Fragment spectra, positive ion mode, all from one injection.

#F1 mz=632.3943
# W (below 4%)
615.3665 [C31H55N2O8S+], 614.3829 [C31H56N3O7S+], 559.3543, 557.2935, 401.3279, 357.2924 [C23H37N2O+], 234.0480, 233.0598, 162.0210, 158.0282 [C6H8NO2S+], 148.0401 [C8H6NO2+], 145.0613 [C5H9N2O3+], 116.0179 [C4H6NOS+], 111.1187 [C8H15+], 105.0022 [C3H5O2S+], 85.1011 [C6H13+], 83.0845
# M (4-15%)
558.3661, 557.3636 [C29H53N2O6S+], 504.3584, 400.3290 [C23H46NO2S+], 216.0330 [C8H10NO4S+], 144.0129 [C5H6NO2S+], 130.0329 [C5H8NOS+]
# S (15-50%)
503.3531
# VS (above 50% of base peak)
632.3953 [precursor]
What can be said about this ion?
Ion C31H58N3O8S+, likely [M+H]+ of C31H57N3O8S; structure open. Class: Carboxylic acids and derivatives. Estimated probability 0.92. Retention time: 5.9 min.
Structure candidates for C31H57N3O8S [M+H]+, most likely first: CCCCCCCCCCCCCCCCCCOC(=O)CCSCC(NC(=O)CCC(N)C(=O)O)C(=O)NCC(=O)O (in silico), p=0.22; not listed, p=0.78

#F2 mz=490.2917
# W (below 4%)
484.9511, 466.3432, 442.7186, 381.9803, 345.1624, 185.0769, 119.0864 [C9H11+], 87.0999
# M (4-15%)
488.2869, 487.7895, 432.2210, 309.2473 [C19H33O3+], 285.2411, 146.9845 [C4H4O4P+], 86.0976 [C5H12N+]
# S (15-50%)
487.2832, 431.2202 [C19H37NaO7P+]
# VS (above 50% of base peak)
490.2925 [precursor], 184.0755, 104.1080 [C5H14NO+]
Which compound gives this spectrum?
Ion formula C22H46NNaO7P+; adduct and structure open. Estimated probability 1.00. Retention time: 3.4 min.

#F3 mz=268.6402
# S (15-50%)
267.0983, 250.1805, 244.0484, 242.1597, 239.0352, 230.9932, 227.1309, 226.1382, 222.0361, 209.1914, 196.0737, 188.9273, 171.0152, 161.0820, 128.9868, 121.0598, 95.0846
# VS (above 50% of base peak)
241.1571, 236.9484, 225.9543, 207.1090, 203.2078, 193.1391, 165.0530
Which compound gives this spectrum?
Not annotated. Retention time: 4.3 min.

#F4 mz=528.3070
# M (4-15%)
518.7166, 506.1285, 504.9553, 478.5803, 457.2347 [C23H38O7P+], 432.0909, 411.0027, 385.1927, 357.2085 [C15H34O7P+], 341.3025, 339.9205, 313.2728, 310.9548, 259.2119, 208.0938, 194.1111, 190.9707, 184.0749, 163.1145 [C11H15O+], 154.9895 [C6H4O3P+], 142.0282 [C2H9NO4P+], 131.0508 [C9H7O+], 129.0691, 111.0801 [C7H11O+]
# S (15-50%)
526.3282, 510.2752, 492.2256, 388.2989, 387.2971, 387.2603, 385.2771, 361.2609, 356.2993 [C24H38NO+], 197.9867, 120.9694 [C2H2O4P+]
# VS (above 50% of base peak)
528.3096 [precursor]
Which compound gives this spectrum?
Level 3: LPE 22:5 | C27H46NO7P | [M+H]+. Retention time: 4.0 min.

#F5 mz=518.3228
# W (below 4%)
516.8199, 515.9307, 503.3386, 497.2790, 485.7762, 484.2531, 473.0219, 472.8492, 461.2478, 438.7553, 434.2483, 420.7151, 397.0100, 361.0868, 359.1743, 337.2722 [C19H38NaO3+], 335.2638 [C21H35O3+], 278.9357, 257.2442, 240.0706, 239.2394 [C16H31O+], 231.0645
# M (4-15%)
516.3205, 515.8132, 460.2505, 314.2799, 240.0995, 125.0014, 104.1090 [C5H14NO+], 86.0971 [C5H12N+]
# S (15-50%)
515.3162, 459.2463, 313.2751 [C19H37O3+], 184.0749, 146.9819 [C2H5NaO4P+]
# VS (above 50% of base peak)
518.3240
Best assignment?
[M+Na]+ of LPC 16:0, C24H50NO7P. Estimated probability 0.91. Retention time: 4.0 min.

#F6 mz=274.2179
# M (4-15%)
255.9814, 255.1982, 254.1878, 229.0119, 227.1684, 226.1601 [C16H20N+], 214.1587, 211.1369, 197.1208, 196.1270, 184.1194, 167.1926, 158.0233, 126.9764
# S (15-50%)
257.2147, 213.1537, 212.1453 [C15H18N+]
# VS (above 50% of base peak)
256.2069 [C18H26N+]
What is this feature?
Tentative composition C18H28NO+. Estimated probability 0.66. Retention time: 4.5 min.

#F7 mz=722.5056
# W (below 4%)
719.5315, 706.5049, 706.4648, 669.4556, 662.4517 [C34H64NO11+], 661.4595 [C35H65O11+], 579.3334, 562.4996, 545.4662, 537.6586, 523.4841, 478.3334, 419.1878, 363.2892 [C23H39O3+], 325.1841 [C21H25O3+], 302.0657, 292.2227, 264.2616, 235.1328 [C14H19O3+], 184.0773 [C12H10NO+], 167.1083 [C10H15O2+], 165.0944, 131.0691, 121.0636
# M (4-15%)
705.4861 [C37H69O12+], 335.2579 [C21H35O3+], 291.2285, 274.0920, 248.2111, 247.2054 [C17H27O+], 177.1115, 134.0926, 133.0854 [C6H13O3+], 89.0607 [C4H9O2+], 87.0464
# VS (above 50% of base peak)
722.5048 [precursor]
Identity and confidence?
Ion formula C37H72NO12+; adduct and structure open. Class: Phenol ethers. Estimated probability 0.94. Retention time: 4.9 min.

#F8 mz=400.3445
# W (below 4%)
357.2386, 343.1942, 342.2708, 339.2206, 331.2183, 299.1626, 264.2695 [C18H34N+], 239.2373 [C16H31O+], 199.0768, 144.1049, 86.0308
# M (4-15%)
341.2701 [C20H37O4+], 85.0285 [C4H5O2+]
# VS (above 50% of base peak)
400.3432 [precursor]
What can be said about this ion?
Ion formula C23H46NO4+; adduct and structure open. Estimated probability 1.00. Retention time: 4.5 min.

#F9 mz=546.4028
# W (below 4%)
543.8434, 488.2479, 461.2681, 303.1809 [C15H27O6+], 287.1501 [C14H23O6+], 248.2160, 184.0772 [C12H10NO+], 156.0771, 85.1020 [C6H13+]
# M (4-15%)
531.3854, 488.2806, 478.3311, 465.2459, 403.2418, 381.7533, 372.7422, 341.3094 [C21H41O3+], 331.2039, 292.2372, 209.1161, 177.1132, 165.0893, 163.1140 [C11H15O+], 147.0799, 146.9823, 127.1459, 121.0662 [C8H9O+], 104.1073
# S (15-50%)
530.3797, 529.3759 [C29H53O8+], 487.2797, 291.2333 [C19H31O2+], 247.2085 [C17H27O+], 133.0872, 89.0597
# VS (above 50% of base peak)
546.4023 [precursor]
Annotation?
Ion formula C29H56NO8+; adduct and structure open. Estimated probability 0.98. Retention time: 5.0 min.

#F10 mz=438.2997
# W (below 4%)
395.2540, 198.0539 [C5H13NO5P+], 142.0260 [C2H9NO4P+]
# M (4-15%)
420.2869 [C21H43NO5P+], 364.2634 [C18H39NO4P+], 285.2996, 284.2960 [C18H38NO+], 267.2893
# S (15-50%)
266.2861 [C18H36N+]
# VS (above 50% of base peak)
438.3009 [precursor]
What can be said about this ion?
Ion C21H45NO6P+, likely [M+H]+ of C21H44NO6P; structure open. Class: Glycerophospholipids. Estimated probability 0.94. Retention time: 4.3 min.

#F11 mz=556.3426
# M (4-15%)
554.4572, 544.2020, 539.3561, 538.3430, 535.2380, 533.7573, 522.7576, 488.0003, 463.8188, 447.7267, 419.2581, 418.0247, 416.3260, 404.2765, 403.7699, 390.7605, 384.3243, 373.0405, 315.1639, 285.1792, 243.2189, 243.0740, 229.1941, 228.9184, 215.1788, 175.1078, 170.1053, 163.1310, 140.0673, 135.1201, 133.0975, 123.1137, 117.0655, 116.0719 [C5H10NO2+]
# S (15-50%)
415.3268 [C27H43O3+]
# VS (above 50% of base peak)
556.3445 [precursor]
Annotation?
LPE 24:5, C29H50NO7P, [M+H]+; lysophosphatidylethanolamine by its class-specific fragments. Retention time: 4.8 min.

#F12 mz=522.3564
# M (4-15%)
339.2920 [C21H39O3+], 185.0775, 125.0013 [C2H6O4P+]
# VS (above 50% of base peak)
522.3578 [precursor], 184.0749 [C5H15NO4P+]
Best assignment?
Ion formula C26H53NO7P+; adduct and structure open. Class: Glycerophospholipids. Estimated probability 1.00. Retention time: 4.2 min.

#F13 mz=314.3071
# M (4-15%)
297.3003
# VS (above 50% of base peak)
314.3061 [precursor], 296.2960 [C19H38NO+]
Annotation?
Ion C19H40NO2+, likely [M+H]+ of C19H39NO2; structure open. Estimated probability 0.90. Retention time: 3.9 min.

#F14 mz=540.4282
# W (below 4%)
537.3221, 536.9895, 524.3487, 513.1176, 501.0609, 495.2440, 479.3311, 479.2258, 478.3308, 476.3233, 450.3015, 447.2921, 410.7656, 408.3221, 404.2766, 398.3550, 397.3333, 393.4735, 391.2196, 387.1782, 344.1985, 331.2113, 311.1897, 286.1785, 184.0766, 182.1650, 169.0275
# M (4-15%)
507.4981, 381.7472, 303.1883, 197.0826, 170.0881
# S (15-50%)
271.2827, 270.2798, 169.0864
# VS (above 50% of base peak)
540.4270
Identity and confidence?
Not annotated. Retention time: 6.1 min.

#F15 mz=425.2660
# M (4-15%)
408.2608, 406.2450, 403.2114, 400.2552, 392.7425, 387.2215, 381.7620, 373.2429, 372.7477, 367.1898 [C16H32O7P+], 362.1988, 359.2437, 331.2042 [C17H32O4P+], 311.2718, 276.9330, 274.2748, 265.2635, 240.1019, 239.2387 [C16H31O+], 230.0180, 197.1299 [C8H22O3P+], 189.0046, 187.0383 [C4H12O6P+], 177.0044, 173.1353 [C13H17+], 169.9852, 163.0156 [C5H8O4P+], 111.1187 [C8H15+], 109.1061, 81.0716 [C6H9+]
# S (15-50%)
407.2595 [C20H40O6P+], 314.2805, 113.0005 [CH6O4P+]
# VS (above 50% of base peak)
313.2745 [C19H37O3+], 169.0271 [C4H10O5P+]
What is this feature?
Ion C20H42O7P+, likely [M+H]+ of C20H41O7P; structure open. Class: Glycerophospholipids. Estimated probability 0.94. Retention time: 5.1 min.
Structure candidates for C20H41O7P [M+H]+, most likely first: CCCCCCCCCCCCCCCC(=O)OCC(O)COP(=O)(O)OC, p=0.51; CCCCCCCCCCCCCCCC(=O)OC(CO)COP(=O)(O)OC (in silico), p=0.04; not listed, p=0.45

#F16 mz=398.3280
# W (below 4%)
396.2715, 378.3196, 377.1245, 370.0188, 366.9978, 357.2212, 341.2400, 340.2739, 339.1983, 331.2256, 314.2101, 313.3538, 313.2064, 313.1456, 299.0156, 241.1454 [C13H21O4+], 237.2220 [C16H29O+], 228.9985, 225.1723, 219.2133 [C16H27+], 213.0391, 190.1608 [C13H20N+], 168.1523, 157.0498 [C7H9O4+], 120.0493, 109.0984, 108.1364, 99.0818 [C6H11O+], 95.0862 [C7H11+], 83.0756
# M (4-15%)
339.2597, 144.1029 [C7H14NO2+]
# S (15-50%)
85.0282 [C4H5O2+]
# VS (above 50% of base peak)
398.3276 [precursor]
Annotation?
Level 3: CAR 16:1 | C23H43NO4 | [M+H]+. Retention time: 4.0 min.

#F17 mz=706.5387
# M (4-15%)
185.0773, 125.0002 [C2H6O4P+]
# S (15-50%)
706.5388 [precursor]
# VS (above 50% of base peak)
184.0748 [C5H15NO4P+]
What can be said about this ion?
Ion C38H77NO8P+, likely [M+H]+ of C38H76NO8P; structure open. Class: Glycerophospholipids. Estimated probability 0.97. Retention time: 4.6 min.

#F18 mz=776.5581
# M (4-15%)
392.2947, 307.3003 [C21H39O+], 125.0023 [C2H6O4P+]
# S (15-50%)
776.5580 [precursor], 385.2765
# VS (above 50% of base peak)
184.0747 [C5H15NO4P+]
What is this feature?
Ion formula C45H79NO7P+; adduct and structure open. Estimated probability 1.00. Retention time: 5.6 min.

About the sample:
Sample origin: Mus musculus
Mass spectrometer: Bruker impact HD (Q-TOF)
Material: fetal brain
Time: embryonic day 17.5
Project: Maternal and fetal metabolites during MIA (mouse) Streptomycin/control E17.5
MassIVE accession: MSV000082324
